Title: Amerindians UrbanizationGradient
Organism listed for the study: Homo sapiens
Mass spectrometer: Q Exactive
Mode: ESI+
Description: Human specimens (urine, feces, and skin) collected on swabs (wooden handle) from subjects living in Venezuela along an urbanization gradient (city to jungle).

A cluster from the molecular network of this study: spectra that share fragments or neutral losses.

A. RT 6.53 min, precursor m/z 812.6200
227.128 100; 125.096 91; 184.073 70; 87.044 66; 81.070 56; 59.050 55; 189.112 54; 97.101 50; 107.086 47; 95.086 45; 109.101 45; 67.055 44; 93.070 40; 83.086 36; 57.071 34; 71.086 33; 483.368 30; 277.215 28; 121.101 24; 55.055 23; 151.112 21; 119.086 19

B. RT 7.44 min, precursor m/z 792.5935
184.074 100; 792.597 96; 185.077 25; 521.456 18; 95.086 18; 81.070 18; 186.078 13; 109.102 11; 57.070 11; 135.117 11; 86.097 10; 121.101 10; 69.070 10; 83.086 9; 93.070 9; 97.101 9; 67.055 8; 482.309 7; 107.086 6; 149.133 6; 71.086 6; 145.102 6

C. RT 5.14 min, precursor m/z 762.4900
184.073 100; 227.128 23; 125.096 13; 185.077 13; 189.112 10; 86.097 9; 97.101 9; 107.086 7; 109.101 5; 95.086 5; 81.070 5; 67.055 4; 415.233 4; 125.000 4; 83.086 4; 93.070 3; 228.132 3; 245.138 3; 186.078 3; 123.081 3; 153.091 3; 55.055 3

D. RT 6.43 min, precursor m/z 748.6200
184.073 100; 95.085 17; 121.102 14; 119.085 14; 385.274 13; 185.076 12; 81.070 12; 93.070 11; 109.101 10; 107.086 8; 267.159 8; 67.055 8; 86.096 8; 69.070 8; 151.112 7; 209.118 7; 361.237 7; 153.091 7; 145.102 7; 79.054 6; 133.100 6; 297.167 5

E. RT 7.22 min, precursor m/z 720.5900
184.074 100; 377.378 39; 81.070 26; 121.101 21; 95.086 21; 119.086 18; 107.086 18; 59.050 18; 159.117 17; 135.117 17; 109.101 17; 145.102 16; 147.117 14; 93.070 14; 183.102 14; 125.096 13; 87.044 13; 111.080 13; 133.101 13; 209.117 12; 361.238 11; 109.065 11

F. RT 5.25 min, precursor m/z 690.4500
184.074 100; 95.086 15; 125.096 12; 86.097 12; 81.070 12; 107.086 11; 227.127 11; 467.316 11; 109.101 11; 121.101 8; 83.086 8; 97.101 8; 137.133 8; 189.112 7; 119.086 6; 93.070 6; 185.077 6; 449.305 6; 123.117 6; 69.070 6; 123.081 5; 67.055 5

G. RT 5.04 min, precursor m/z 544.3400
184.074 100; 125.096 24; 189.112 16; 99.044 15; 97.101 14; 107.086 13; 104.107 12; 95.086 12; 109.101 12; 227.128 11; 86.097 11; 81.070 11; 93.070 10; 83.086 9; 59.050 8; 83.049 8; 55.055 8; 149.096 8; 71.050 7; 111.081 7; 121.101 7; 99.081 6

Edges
A - G: 268.280 (+C18H36O)
F - G: 146.110 (+C11H14)
C - F: 72.040 (+H8O4)
B - F: 102.143 (+C7H18)
D - F: 58.170 (+C3H22)
D - E: 28.030 (+C2H4)

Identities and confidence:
G: lysophosphatidylcholine; LPC 20:4; C28H50NO7P; [M+H]+.
A: Fragments are those of a phosphatidylcholine. Mass fits PC 38:3, C46H86NO8P, as [M+H]+.
F: Peaks explained: 184.074 C5H15NO4P+, 95.086 C7H11+, 86.097 C5H12N+, 81.070 C6H9+. Formula only (level 4): ion C39H65NO7P+; adduct uncertain.
C: Level 3: related to PC 28:3;O3, with +C3H6 (+42.0470 Da). Likely C39H72NO11P, observed as [M+H]+. Likely change: C3H6 more (longer chain). The formula is firmer than the structure.
B: ether phosphatidylcholine; PC O-38:6; C46H82NO7P; [M+H]+.
D: ether phosphatidylcholine; PC O-34:0; C42H86NO7P; [M+H]+.
E: ether phosphatidylcholine; PC O-32:0; C40H82NO7P; [M+H]+.
